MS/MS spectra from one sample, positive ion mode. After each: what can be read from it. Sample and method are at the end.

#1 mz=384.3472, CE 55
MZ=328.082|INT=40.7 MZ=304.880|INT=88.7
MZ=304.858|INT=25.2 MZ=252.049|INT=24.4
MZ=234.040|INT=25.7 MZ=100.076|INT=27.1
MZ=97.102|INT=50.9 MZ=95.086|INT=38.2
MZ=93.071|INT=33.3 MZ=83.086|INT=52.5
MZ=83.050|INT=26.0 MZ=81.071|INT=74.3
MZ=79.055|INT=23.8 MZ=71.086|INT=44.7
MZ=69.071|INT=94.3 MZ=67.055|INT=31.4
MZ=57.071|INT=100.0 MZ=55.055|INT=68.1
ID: Ion formula C23H46NO3+; adduct and structure open. (p = 1.00). Observed at 15.1 min.
Peaks:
55.055 = C4H7+
57.071 = C4H9+
67.055 = C5H7+
69.071 = C5H9+
71.086 = C5H11+
79.055 = C6H7+
81.071 = C6H9+
83.050 = C5H7O+
83.086 = C6H11+
93.071 = C7H9+
95.086 = C7H11+
97.102 = C7H13+
100.076 = C5H10NO+

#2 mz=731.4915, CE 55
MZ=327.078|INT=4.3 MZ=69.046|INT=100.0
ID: Unassigned. Observed at 14.9 min.

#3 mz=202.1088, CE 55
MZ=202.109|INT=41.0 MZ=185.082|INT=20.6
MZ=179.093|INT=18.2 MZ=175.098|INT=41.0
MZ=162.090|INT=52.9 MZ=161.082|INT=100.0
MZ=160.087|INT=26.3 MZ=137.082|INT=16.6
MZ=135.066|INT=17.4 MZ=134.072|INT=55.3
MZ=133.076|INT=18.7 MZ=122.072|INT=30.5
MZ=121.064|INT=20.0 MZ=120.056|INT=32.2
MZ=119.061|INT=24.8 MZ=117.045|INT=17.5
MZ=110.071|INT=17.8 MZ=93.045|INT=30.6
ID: Ion formula C10H12N5+; adduct and structure open. (p = 0.99). Observed at 14.9 min.
Peaks:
93.045 = C5H5N2+ (loss of C5H7N3)
110.071 = C5H8N3+ (loss of C5H4N2)
117.045 = C7H5N2+ (loss of C3H7N3)
119.061 = C7H7N2+ (loss of C3H5N3)
120.056 = C6H6N3+ (loss of C4H6N2)
121.064 = C6H7N3+•
122.072 = C6H8N3+ (loss of C4H4N2)
133.076 = C8H9N2+ (loss of C2H3N3)
134.072 = C7H8N3+ (loss of C3H4N2)
135.066 = C6H7N4+ (loss of C4H5N)
137.082 = C6H9N4+ (loss of C4H3N)
160.087 = C9H10N3+ (loss of CH2N2)
161.082 = C8H9N4+ (loss of C2H3N)
162.090 = C8H10N4+•
175.098 = C9H11N4+ (loss of HCN)
185.082 = C10H9N4+ (loss of NH3)
202.109 = precursor

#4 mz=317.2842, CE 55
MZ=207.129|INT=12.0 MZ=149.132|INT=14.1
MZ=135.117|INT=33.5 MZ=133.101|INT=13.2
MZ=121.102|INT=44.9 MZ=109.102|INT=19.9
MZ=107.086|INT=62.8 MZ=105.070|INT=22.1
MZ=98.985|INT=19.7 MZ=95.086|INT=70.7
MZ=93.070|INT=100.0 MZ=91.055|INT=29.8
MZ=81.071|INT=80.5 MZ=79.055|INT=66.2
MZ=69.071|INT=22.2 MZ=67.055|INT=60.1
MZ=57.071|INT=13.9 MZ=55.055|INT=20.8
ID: Ion formula C22H37O+; adduct and structure open. (p = 1.00). Observed at 15.0 min.
Peaks:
55.055 = C4H7+
57.071 = C4H9+
67.055 = C5H7+
69.071 = C5H9+
79.055 = C6H7+
81.071 = C6H9+
91.055 = C7H7+
93.070 = C7H9+
95.086 = C7H11+
105.070 = C8H9+
107.086 = C8H11+
109.102 = C8H13+
121.102 = C9H13+ (loss of C13H24O)
133.101 = C10H13+ (loss of C12H24O)
135.117 = C10H15+ (loss of C12H22O)
149.132 = C11H17+ (loss of C11H20O)

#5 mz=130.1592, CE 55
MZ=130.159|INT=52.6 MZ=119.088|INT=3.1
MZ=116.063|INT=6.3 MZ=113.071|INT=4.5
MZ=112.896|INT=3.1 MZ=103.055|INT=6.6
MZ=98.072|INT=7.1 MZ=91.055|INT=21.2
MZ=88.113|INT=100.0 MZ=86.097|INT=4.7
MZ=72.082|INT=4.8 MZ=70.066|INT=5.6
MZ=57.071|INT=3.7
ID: Ion formula C8H20N+; adduct and structure open. Likely class: Organonitrogen compounds. (p = 1.00). Observed at 14.8 min.
Peaks:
72.082 = C4H10N+ (loss of C4H10)
86.097 = C5H12N+ (loss of C3H8)
88.113 = C5H14N+ (loss of C3H6)
130.159 = precursor

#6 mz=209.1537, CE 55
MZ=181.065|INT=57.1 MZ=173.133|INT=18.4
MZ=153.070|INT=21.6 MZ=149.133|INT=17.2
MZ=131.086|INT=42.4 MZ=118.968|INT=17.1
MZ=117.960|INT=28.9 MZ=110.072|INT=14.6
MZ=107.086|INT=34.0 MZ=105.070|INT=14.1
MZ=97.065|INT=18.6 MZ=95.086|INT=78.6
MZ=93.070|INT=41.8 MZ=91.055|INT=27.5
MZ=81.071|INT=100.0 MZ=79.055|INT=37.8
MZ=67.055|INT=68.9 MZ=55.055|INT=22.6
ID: Ion formula C13H21O2+; adduct and structure open. (p = 1.00). Observed at 15.0 min.
Peaks:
55.055 = C4H7+ (loss of C9H14O2)
67.055 = C5H7+ (loss of C8H14O2)
79.055 = C6H7+ (loss of C7H14O2)
81.071 = C6H9+ (loss of C7H12O2)
91.055 = C7H7+ (loss of C6H14O2)
93.070 = C7H9+ (loss of C6H12O2)
95.086 = C7H11+ (loss of C6H10O2)
97.065 = C6H9O+ (loss of C7H12O)
105.070 = C8H9+ (loss of C5H12O2)
107.086 = C8H11+ (loss of C5H10O2)
131.086 = C10H11+ (loss of C3H10O2)
149.133 = C11H17+ (loss of C2H4O2)
173.133 = C13H17+ (loss of 2 H2O)

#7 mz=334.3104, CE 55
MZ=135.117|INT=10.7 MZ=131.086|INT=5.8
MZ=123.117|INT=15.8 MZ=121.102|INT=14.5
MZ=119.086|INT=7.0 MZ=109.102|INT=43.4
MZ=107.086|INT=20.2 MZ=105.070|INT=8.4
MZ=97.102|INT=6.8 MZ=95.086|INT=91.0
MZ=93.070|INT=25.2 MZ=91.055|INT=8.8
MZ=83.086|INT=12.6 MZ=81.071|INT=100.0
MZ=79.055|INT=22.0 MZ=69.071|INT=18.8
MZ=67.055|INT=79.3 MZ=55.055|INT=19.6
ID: Ion formula C22H40NO+; adduct and structure open. (p = 1.00). Observed at 15.0 min.
Peaks:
55.055 = C4H7+
67.055 = C5H7+
69.071 = C5H9+
79.055 = C6H7+
81.071 = C6H9+
83.086 = C6H11+
91.055 = C7H7+
93.070 = C7H9+
95.086 = C7H11+
97.102 = C7H13+
105.070 = C8H9+
107.086 = C8H11+
109.102 = C8H13+
119.086 = C9H11+
121.102 = C9H13+
123.117 = C9H15+
131.086 = C10H11+
135.117 = C10H15+ (loss of C12H25NO)

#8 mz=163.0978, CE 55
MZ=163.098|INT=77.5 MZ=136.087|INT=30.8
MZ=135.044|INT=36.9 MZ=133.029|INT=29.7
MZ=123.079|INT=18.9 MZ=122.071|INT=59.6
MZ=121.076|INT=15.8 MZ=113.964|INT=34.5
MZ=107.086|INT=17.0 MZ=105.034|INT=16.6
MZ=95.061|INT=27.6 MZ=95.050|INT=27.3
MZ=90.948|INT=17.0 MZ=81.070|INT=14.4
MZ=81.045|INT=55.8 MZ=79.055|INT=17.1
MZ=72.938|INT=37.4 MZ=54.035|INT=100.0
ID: Ion formula C8H11N4+; adduct and structure open. (p = 0.99). Observed at 15.0 min.
Peaks:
54.035 = C3H4N+ (loss of C5H7N3)
79.055 = C6H7+ (loss of C2H4N4)
81.045 = C4H5N2+ (loss of C4H6N2)
81.070 = C6H9+ (loss of C2H2N4)
95.061 = C5H7N2+ (loss of C3H4N2)
121.076 = C7H9N2+ (loss of CH2N2)
122.071 = C6H8N3+ (loss of C2H3N)
123.079 = C6H9N3+•
136.087 = C7H10N3+ (loss of HCN)
163.098 = precursor

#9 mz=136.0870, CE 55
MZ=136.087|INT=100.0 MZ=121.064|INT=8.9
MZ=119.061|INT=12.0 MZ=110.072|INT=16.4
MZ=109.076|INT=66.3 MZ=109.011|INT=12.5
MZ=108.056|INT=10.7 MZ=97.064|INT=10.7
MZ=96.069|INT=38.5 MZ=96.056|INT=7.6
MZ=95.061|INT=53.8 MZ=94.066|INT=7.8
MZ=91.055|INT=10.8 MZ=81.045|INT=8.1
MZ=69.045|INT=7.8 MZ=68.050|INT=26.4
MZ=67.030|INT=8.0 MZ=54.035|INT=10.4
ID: Ion formula C7H10N3+; adduct and structure open. (p = 1.00). Observed at 14.9 min.
Peaks:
54.035 = C3H4N+ (loss of C4H6N2)
67.030 = C3H3N2+ (loss of C4H7N)
68.050 = C4H6N+ (loss of C3H4N2)
69.045 = C3H5N2+ (loss of C4H5N)
81.045 = C4H5N2+ (loss of C3H5N)
94.066 = C6H8N+ (loss of CH2N2)
95.061 = C5H7N2+ (loss of C2H3N)
96.056 = C4H6N3+ (loss of C3H4)
108.056 = C5H6N3+ (loss of C2H4)
109.076 = C6H9N2+ (loss of HCN)
110.072 = C5H8N3+ (loss of C2H2)
119.061 = C7H7N2+ (loss of NH3)
121.064 = C6H7N3+•
136.087 = precursor

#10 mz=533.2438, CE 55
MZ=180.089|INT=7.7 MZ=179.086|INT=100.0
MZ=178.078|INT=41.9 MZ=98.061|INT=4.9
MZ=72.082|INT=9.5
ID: Ion formula C34H33N2O4+; adduct and structure open. (p = 0.93). Observed at 14.9 min.
Peaks:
72.082 = C4H10N+
98.061 = C5H8NO+
178.078 = C14H10+•
179.086 = C14H11+

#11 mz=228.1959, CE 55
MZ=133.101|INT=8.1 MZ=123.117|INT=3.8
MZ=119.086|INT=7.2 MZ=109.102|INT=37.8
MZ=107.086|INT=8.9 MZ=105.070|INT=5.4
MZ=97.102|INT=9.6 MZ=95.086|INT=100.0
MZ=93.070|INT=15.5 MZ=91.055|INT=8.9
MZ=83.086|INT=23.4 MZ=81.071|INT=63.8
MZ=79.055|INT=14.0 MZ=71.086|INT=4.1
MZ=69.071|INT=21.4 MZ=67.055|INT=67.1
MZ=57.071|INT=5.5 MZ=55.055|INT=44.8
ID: Ion formula C13H26NO2+; adduct and structure open. (p = 1.00). Observed at 14.9 min.
Peaks:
55.055 = C4H7+ (loss of C9H19NO2)
57.071 = C4H9+ (loss of C9H17NO2)
67.055 = C5H7+ (loss of C8H19NO2)
69.071 = C5H9+ (loss of C8H17NO2)
71.086 = C5H11+ (loss of C8H15NO2)
79.055 = C6H7+ (loss of C7H19NO2)
81.071 = C6H9+ (loss of C7H17NO2)
83.086 = C6H11+ (loss of C7H15NO2)
91.055 = C7H7+ (loss of C6H19NO2)
93.070 = C7H9+ (loss of C6H17NO2)
95.086 = C7H11+ (loss of C6H15NO2)
97.102 = C7H13+ (loss of C6H13NO2)
105.070 = C8H9+ (loss of C5H17NO2)
107.086 = C8H11+ (loss of C5H15NO2)
109.102 = C8H13+ (loss of C5H13NO2)
119.086 = C9H11+ (loss of C4H15NO2)
133.101 = C10H13+ (loss of C3H13NO2)

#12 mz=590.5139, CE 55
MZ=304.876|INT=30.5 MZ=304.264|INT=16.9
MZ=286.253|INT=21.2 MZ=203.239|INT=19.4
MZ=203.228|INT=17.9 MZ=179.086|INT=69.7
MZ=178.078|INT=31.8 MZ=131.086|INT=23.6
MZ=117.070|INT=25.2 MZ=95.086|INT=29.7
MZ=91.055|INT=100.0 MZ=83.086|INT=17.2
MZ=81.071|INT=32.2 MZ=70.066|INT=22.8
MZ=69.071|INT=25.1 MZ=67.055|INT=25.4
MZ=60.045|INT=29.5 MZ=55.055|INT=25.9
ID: Ion formula C37H68NO4+; adduct and structure open. (p = 0.97). Observed at 14.9 min.
Peaks:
55.055 = C4H7+
60.045 = C2H6NO+
67.055 = C5H7+
69.071 = C5H9+
70.066 = C4H8N+
81.071 = C6H9+
83.086 = C6H11+
91.055 = C7H7+
95.086 = C7H11+
117.070 = C9H9+
131.086 = C10H11+
178.078 = C14H10+•
179.086 = C14H11+
304.264 = C20H34NO+

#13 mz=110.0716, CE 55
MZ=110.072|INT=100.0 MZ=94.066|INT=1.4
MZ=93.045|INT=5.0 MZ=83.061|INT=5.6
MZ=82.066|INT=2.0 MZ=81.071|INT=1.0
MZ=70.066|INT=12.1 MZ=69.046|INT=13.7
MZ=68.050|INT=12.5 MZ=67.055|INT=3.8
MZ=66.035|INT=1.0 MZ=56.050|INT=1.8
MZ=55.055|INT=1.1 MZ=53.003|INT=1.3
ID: Ion formula C5H8N3+; adduct and structure open. (p = 1.00). Observed at 14.8 min.
Peaks:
55.055 = C4H7+ (loss of CHN3)
56.050 = C3H6N+ (loss of C2H2N2)
66.035 = C4H4N+ (loss of CH4N2)
68.050 = C4H6N+ (loss of CH2N2)
69.046 = C3H5N2+ (loss of C2H3N)
70.066 = C4H8N+ (loss of CN2)
83.061 = C4H7N2+ (loss of HCN)
93.045 = C5H5N2+ (loss of NH3)
110.072 = precursor

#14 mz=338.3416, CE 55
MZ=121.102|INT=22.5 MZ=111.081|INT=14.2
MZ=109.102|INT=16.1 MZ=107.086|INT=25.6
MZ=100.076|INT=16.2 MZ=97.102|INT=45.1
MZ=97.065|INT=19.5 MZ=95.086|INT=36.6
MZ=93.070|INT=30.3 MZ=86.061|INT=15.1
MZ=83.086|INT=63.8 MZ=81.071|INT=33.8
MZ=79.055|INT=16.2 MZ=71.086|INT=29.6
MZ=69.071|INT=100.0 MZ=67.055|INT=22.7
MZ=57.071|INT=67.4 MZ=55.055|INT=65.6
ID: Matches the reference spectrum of FA 22:1 amide: C22H43NO, ion [M+H]+. Compound class: fatty acid amide. Observed at 14.8 min.
Peaks:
55.055 = C4H7+
57.071 = C4H9+
67.055 = C5H7+
69.071 = C5H9+
71.086 = C5H11+
81.071 = C6H9+
83.086 = C6H11+
86.061 = C4H8NO+
93.070 = C7H9+
95.086 = C7H11+
97.065 = C6H9O+
97.102 = C7H13+
100.076 = C5H10NO+
107.086 = C8H11+
109.102 = C8H13+
111.081 = C7H11O+
121.102 = C9H13+

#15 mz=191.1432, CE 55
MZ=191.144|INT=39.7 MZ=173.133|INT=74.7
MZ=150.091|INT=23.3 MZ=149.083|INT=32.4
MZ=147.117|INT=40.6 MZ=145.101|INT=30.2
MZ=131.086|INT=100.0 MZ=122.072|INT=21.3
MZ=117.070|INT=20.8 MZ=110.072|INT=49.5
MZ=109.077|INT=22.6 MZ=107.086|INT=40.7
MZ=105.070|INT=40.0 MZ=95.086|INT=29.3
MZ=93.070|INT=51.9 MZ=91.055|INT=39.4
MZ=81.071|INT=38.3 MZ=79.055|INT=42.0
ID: Ion formula C13H19O+; adduct and structure open. (p = 1.00). Observed at 14.9 min.
Peaks:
79.055 = C6H7+ (loss of C7H12O)
81.071 = C6H9+ (loss of C7H10O)
91.055 = C7H7+ (loss of C6H12O)
93.070 = C7H9+ (loss of C6H10O)
95.086 = C7H11+ (loss of C6H8O)
105.070 = C8H9+ (loss of C5H10O)
107.086 = C8H11+ (loss of C5H8O)
117.070 = C9H9+ (loss of C4H10O)
131.086 = C10H11+ (loss of C3H8O)
145.101 = C11H13+ (loss of C2H6O)
147.117 = C11H15+ (loss of C2H4O)
173.133 = C13H17+ (loss of H2O)
191.144 = precursor

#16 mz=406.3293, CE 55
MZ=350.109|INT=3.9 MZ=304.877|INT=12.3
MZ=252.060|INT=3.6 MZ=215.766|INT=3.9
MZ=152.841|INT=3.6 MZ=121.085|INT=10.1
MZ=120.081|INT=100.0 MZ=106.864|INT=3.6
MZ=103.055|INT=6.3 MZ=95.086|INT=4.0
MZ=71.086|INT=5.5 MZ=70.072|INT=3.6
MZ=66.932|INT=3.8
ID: Ion formula C23H45NNaO3+; adduct and structure open. Another ion of the same compound would help confirm this. (p = 0.98). Observed at 15.0 min.
Peaks:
71.086 = C5H11+
95.086 = C7H11+
103.055 = C8H7+
120.081 = C8H10N+

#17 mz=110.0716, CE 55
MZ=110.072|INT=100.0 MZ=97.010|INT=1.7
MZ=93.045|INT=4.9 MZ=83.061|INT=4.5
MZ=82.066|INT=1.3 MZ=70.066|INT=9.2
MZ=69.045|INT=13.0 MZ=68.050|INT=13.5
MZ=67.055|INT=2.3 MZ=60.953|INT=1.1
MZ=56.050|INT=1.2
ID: Ion formula C5H8N3+; adduct and structure open. (p = 1.00). Observed at 15.0 min.
Peaks:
56.050 = C3H6N+ (loss of C2H2N2)
68.050 = C4H6N+ (loss of CH2N2)
69.045 = C3H5N2+ (loss of C2H3N)
70.066 = C4H8N+ (loss of CN2)
83.061 = C4H7N2+ (loss of HCN)
93.045 = C5H5N2+ (loss of NH3)
110.072 = precursor

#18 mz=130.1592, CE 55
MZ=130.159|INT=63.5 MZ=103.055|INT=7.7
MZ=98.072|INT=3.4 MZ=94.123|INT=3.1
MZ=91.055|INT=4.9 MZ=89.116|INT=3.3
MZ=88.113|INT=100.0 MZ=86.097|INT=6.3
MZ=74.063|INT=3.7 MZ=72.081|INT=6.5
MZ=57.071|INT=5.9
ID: Ion formula C8H20N+; adduct and structure open. Likely class: Organonitrogen compounds. May be an in-source fragment. (p = 1.00). Observed at 15.0 min.
Peaks:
57.071 = C4H9+ (loss of C4H11N)
72.081 = C4H10N+ (loss of C4H10)
86.097 = C5H12N+ (loss of C3H8)
88.113 = C5H14N+ (loss of C3H6)
130.159 = precursor

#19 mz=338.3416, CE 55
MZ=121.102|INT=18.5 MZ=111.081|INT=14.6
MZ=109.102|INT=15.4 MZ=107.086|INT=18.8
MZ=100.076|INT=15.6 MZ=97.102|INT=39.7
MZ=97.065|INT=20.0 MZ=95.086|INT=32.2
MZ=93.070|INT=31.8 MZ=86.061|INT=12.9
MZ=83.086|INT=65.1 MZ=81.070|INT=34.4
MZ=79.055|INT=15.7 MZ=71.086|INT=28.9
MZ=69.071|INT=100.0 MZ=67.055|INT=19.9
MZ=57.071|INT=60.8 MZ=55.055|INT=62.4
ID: Lipid FA 22:1 amide (C22H43NO, [M+H]+), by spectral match. Double-bond position and branching are not determined. Belongs to fatty acid amide. Observed at 15.0 min.
Peaks:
55.055 = C4H7+
57.071 = C4H9+
67.055 = C5H7+
69.071 = C5H9+
71.086 = C5H11+
81.070 = C6H9+
83.086 = C6H11+
86.061 = C4H8NO+
93.070 = C7H9+
95.086 = C7H11+
97.065 = C6H9O+
97.102 = C7H13+
100.076 = C5H10NO+
107.086 = C8H11+
109.102 = C8H13+
111.081 = C7H11O+
121.102 = C9H13+

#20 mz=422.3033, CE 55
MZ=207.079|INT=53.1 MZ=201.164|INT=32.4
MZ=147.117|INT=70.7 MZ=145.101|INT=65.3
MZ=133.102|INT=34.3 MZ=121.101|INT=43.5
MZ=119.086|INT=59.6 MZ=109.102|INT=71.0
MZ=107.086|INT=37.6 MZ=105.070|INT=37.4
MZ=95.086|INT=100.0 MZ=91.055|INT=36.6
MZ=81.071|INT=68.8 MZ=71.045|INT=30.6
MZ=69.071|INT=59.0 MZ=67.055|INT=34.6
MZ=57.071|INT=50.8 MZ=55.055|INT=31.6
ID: Ion formula C23H45KNO3+; adduct and structure open. Another ion of the same compound would help confirm this. (p = 0.98). Observed at 14.9 min.
Peaks:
55.055 = C4H7+
57.071 = C4H9+
67.055 = C5H7+
69.071 = C5H9+
81.071 = C6H9+
91.055 = C7H7+
95.086 = C7H11+
105.070 = C8H9+
107.086 = C8H11+
109.102 = C8H13+
119.086 = C9H11+
121.101 = C9H13+
133.102 = C10H13+
145.101 = C11H13+
147.117 = C11H15+
201.164 = C15H21+
207.079 = C10H16KO2+

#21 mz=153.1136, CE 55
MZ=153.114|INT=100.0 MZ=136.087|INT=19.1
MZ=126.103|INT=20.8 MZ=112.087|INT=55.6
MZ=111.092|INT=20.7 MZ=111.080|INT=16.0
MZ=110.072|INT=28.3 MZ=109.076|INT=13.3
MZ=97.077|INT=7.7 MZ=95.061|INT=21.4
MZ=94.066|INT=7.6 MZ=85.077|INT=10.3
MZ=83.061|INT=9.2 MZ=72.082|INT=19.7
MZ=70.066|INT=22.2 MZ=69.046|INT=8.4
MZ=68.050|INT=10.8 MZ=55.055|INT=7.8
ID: Ion formula C7H13N4+; adduct and structure open. (p = 0.99). Observed at 14.9 min.
Peaks:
55.055 = C4H7+ (loss of C3H6N4)
68.050 = C4H6N+ (loss of C3H7N3)
69.046 = C3H5N2+ (loss of C4H8N2)
70.066 = C4H8N+ (loss of C3H5N3)
72.082 = C4H10N+ (loss of C3H3N3)
83.061 = C4H7N2+ (loss of C3H6N2)
85.077 = C4H9N2+ (loss of C3H4N2)
94.066 = C6H8N+ (loss of CH5N3)
95.061 = C5H7N2+ (loss of C2H6N2)
97.077 = C5H9N2+ (loss of C2H4N2)
109.076 = C6H9N2+ (loss of CH4N2)
110.072 = C5H8N3+ (loss of C2H5N)
111.092 = C6H11N2+ (loss of CH2N2)
112.087 = C5H10N3+ (loss of C2H3N)
126.103 = C6H12N3+ (loss of HCN)
136.087 = C7H10N3+ (loss of NH3)
153.114 = precursor

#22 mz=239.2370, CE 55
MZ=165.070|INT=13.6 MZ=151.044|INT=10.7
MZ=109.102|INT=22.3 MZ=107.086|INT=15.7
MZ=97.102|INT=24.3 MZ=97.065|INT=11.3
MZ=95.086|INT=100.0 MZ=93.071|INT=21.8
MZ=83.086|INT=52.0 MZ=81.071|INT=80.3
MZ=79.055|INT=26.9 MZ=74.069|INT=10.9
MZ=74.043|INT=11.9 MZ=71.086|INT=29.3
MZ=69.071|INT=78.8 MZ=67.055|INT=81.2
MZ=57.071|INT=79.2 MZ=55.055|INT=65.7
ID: Ion formula C16H31O+; adduct and structure open. Likely class: Fatty Acyls. (p = 1.00). Observed at 14.8 min.
Peaks:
55.055 = C4H7+ (loss of C12H24O)
57.071 = C4H9+ (loss of C12H22O)
67.055 = C5H7+ (loss of C11H24O)
69.071 = C5H9+ (loss of C11H22O)
71.086 = C5H11+ (loss of C11H20O)
79.055 = C6H7+ (loss of C10H24O)
81.071 = C6H9+ (loss of C10H22O)
83.086 = C6H11+ (loss of C10H20O)
93.071 = C7H9+ (loss of C9H22O)
95.086 = C7H11+ (loss of C9H20O)
97.065 = C6H9O+ (loss of C10H22)
97.102 = C7H13+ (loss of C9H18O)
107.086 = C8H11+ (loss of C8H20O)
109.102 = C8H13+ (loss of C8H18O)

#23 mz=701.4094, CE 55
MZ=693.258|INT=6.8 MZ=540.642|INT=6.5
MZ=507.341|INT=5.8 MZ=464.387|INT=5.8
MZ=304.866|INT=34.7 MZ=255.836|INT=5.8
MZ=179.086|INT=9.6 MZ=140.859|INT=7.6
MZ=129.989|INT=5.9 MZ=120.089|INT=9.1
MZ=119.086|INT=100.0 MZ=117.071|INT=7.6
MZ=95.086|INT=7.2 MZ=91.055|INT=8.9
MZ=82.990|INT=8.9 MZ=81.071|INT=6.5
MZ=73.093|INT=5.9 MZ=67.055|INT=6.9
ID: C42H63KO4P+; most likely C42H63O4P as [M+K]+. No structure assigned. Likely class: Organic phosphoric acids and derivatives. Another ion of the same compound would help confirm this. (p = 0.91). Observed at 14.9 min.
Peaks:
67.055 = C5H7+
81.071 = C6H9+
91.055 = C7H7+
95.086 = C7H11+
117.071 = C9H9+
119.086 = C9H11+
179.086 = C14H11+

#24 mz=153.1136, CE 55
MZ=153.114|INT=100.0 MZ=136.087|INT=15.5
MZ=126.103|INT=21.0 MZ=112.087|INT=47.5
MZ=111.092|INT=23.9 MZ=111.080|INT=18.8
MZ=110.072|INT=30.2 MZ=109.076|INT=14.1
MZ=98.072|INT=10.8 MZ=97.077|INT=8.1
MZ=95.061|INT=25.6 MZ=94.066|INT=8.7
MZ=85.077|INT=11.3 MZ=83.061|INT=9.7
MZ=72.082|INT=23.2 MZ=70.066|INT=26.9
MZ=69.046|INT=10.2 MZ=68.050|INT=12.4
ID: Ion formula C7H13N4+; adduct and structure open. (p = 0.99). Observed at 15.1 min.
Peaks:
68.050 = C4H6N+ (loss of C3H7N3)
69.046 = C3H5N2+ (loss of C4H8N2)
70.066 = C4H8N+ (loss of C3H5N3)
72.082 = C4H10N+ (loss of C3H3N3)
83.061 = C4H7N2+ (loss of C3H6N2)
85.077 = C4H9N2+ (loss of C3H4N2)
94.066 = C6H8N+ (loss of CH5N3)
95.061 = C5H7N2+ (loss of C2H6N2)
97.077 = C5H9N2+ (loss of C2H4N2)
98.072 = C4H8N3+ (loss of C3H5N)
109.076 = C6H9N2+ (loss of CH4N2)
110.072 = C5H8N3+ (loss of C2H5N)
111.092 = C6H11N2+ (loss of CH2N2)
112.087 = C5H10N3+ (loss of C2H3N)
126.103 = C6H12N3+ (loss of HCN)
136.087 = C7H10N3+ (loss of NH3)
153.114 = precursor

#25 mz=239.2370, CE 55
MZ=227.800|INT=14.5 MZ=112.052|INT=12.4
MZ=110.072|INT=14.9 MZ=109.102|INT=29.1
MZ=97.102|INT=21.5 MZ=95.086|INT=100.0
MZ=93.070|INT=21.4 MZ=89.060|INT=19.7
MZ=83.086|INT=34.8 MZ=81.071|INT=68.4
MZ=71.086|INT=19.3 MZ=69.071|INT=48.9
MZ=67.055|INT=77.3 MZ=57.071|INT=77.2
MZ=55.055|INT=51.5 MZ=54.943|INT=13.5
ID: Ion formula C16H31O+; adduct and structure open. Likely class: Fatty Acyls. (p = 1.00). Observed at 15.0 min.
Peaks:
55.055 = C4H7+ (loss of C12H24O)
57.071 = C4H9+ (loss of C12H22O)
67.055 = C5H7+ (loss of C11H24O)
69.071 = C5H9+ (loss of C11H22O)
71.086 = C5H11+ (loss of C11H20O)
81.071 = C6H9+ (loss of C10H22O)
83.086 = C6H11+ (loss of C10H20O)
93.070 = C7H9+ (loss of C9H22O)
95.086 = C7H11+ (loss of C9H20O)
97.102 = C7H13+ (loss of C9H18O)
109.102 = C8H13+ (loss of C8H18O)

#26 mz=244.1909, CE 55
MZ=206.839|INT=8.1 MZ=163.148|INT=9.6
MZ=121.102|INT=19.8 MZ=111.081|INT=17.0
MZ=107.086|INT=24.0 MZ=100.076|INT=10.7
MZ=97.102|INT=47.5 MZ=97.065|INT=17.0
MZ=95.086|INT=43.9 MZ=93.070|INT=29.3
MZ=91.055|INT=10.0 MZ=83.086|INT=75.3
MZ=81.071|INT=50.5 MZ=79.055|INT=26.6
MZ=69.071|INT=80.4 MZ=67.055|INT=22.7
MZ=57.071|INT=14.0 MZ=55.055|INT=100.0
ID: C13H26NO3+; most likely C13H25NO3 as [M+H]+. No structure assigned. (p = 0.91). Observed at 14.9 min.
Peaks:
55.055 = C4H7+ (loss of C9H19NO3)
57.071 = C4H9+ (loss of C9H17NO3)
67.055 = C5H7+ (loss of C8H19NO3)
69.071 = C5H9+ (loss of C8H17NO3)
79.055 = C6H7+ (loss of C7H19NO3)
81.071 = C6H9+ (loss of C7H17NO3)
83.086 = C6H11+ (loss of C7H15NO3)
91.055 = C7H7+ (loss of C6H19NO3)
93.070 = C7H9+ (loss of C6H17NO3)
95.086 = C7H11+ (loss of C6H15NO3)
97.065 = C6H9O+ (loss of C7H17NO2)
97.102 = C7H13+ (loss of C6H13NO3)
100.076 = C5H10NO+ (loss of C8H16O2)
107.086 = C8H11+ (loss of C5H15NO3)
111.081 = C7H11O+ (loss of C6H15NO2)
121.102 = C9H13+ (loss of C4H13NO3)
163.148 = C12H19+ (loss of CH7NO3)

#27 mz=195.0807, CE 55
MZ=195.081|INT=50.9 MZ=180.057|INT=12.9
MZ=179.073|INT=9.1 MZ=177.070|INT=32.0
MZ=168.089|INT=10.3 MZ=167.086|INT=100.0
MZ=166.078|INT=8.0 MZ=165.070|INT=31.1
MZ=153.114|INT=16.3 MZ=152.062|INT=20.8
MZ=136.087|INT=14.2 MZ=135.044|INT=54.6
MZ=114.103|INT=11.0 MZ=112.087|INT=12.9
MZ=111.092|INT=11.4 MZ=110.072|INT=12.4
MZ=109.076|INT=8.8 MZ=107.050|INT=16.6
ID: Ion formula C14H11O+; adduct and structure open. (p = 1.00). Observed at 15.1 min.
Peaks:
107.050 = C7H7O+ (loss of C7H4)
152.062 = C12H8+•
165.070 = C13H9+ (loss of CH2O)
167.086 = C13H11+ (loss of CO)
177.070 = C14H9+ (loss of H2O)
180.057 = C13H8O+•
195.081 = precursor

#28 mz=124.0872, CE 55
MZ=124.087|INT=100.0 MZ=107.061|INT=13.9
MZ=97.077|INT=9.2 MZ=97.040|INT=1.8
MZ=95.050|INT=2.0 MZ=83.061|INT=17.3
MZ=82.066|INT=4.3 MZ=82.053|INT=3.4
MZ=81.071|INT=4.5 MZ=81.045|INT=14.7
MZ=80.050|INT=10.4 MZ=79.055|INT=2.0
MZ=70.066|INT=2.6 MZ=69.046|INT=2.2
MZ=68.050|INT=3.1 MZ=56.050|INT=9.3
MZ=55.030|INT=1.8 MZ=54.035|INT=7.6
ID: Ion formula C6H10N3+; adduct and structure open. (p = 1.00). Observed at 14.8 min.
Peaks:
54.035 = C3H4N+ (loss of C3H6N2)
55.030 = C2H3N2+ (loss of C4H7N)
56.050 = C3H6N+ (loss of C3H4N2)
68.050 = C4H6N+ (loss of C2H4N2)
69.046 = C3H5N2+ (loss of C3H5N)
70.066 = C4H8N+ (loss of C2H2N2)
80.050 = C5H6N+ (loss of CH4N2)
81.045 = C4H5N2+ (loss of C2H5N)
82.066 = C5H8N+ (loss of CH2N2)
83.061 = C4H7N2+ (loss of C2H3N)
97.077 = C5H9N2+ (loss of HCN)
107.061 = C6H7N2+ (loss of NH3)
124.087 = precursor

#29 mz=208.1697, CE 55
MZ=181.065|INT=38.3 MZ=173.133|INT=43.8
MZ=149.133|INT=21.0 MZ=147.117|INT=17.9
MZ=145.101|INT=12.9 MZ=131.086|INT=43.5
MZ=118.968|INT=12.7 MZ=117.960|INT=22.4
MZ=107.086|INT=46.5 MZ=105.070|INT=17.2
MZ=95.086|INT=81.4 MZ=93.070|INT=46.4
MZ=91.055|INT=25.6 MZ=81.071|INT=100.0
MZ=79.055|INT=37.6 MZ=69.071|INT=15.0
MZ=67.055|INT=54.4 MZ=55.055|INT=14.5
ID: Ion formula C13H22NO+; adduct and structure open. (p = 0.97). Observed at 14.9 min.
Peaks:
55.055 = C4H7+ (loss of C9H15NO)
67.055 = C5H7+ (loss of C8H15NO)
69.071 = C5H9+ (loss of C8H13NO)
79.055 = C6H7+ (loss of C7H15NO)
81.071 = C6H9+ (loss of C7H13NO)
91.055 = C7H7+ (loss of C6H15NO)
93.070 = C7H9+ (loss of C6H13NO)
95.086 = C7H11+ (loss of C6H11NO)
105.070 = C8H9+ (loss of C5H13NO)
107.086 = C8H11+ (loss of C5H11NO)
131.086 = C10H11+ (loss of C3H11NO)
145.101 = C11H13+ (loss of C2H9NO)
147.117 = C11H15+ (loss of C2H7NO)
149.133 = C11H17+ (loss of C2H5NO)
173.133 = C13H17+ (loss of H2O + NH3)

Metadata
Organism: Bacteroides thetaiotaomicron
MS platform: Thermo Q-Exactive HF
Time: 24 h
Method: Fmoc-derivatization-LC-HRMS
Strain: ATCC 29148
Treatment: 13C-labelled inulin tracer
Material: microbial cells
Sample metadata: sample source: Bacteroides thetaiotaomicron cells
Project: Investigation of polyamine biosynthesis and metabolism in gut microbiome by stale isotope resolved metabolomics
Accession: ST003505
